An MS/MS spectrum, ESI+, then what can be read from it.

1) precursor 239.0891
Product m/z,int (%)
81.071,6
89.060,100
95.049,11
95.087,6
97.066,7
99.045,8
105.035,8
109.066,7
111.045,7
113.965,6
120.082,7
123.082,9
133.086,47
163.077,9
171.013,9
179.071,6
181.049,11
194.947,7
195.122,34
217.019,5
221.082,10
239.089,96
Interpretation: The ion is C10H16NaO5+. Another ion of the same compound would help confirm this. Eluted at 0.7 min.
Assigned peaks: 89.060: C4H9O2+ | 95.049: C6H7O+ | 133.086: C6H13O3+ | 179.071: C10H11O3+ loss of H5NaO2 | 239.089: precursor

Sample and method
Sample origin: Homo sapiens
MS platform: Q Exactive
Preparation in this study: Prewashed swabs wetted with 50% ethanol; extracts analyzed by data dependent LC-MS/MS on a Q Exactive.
Extract: 50% ethanol swab
Material: skin and surface swab
Title: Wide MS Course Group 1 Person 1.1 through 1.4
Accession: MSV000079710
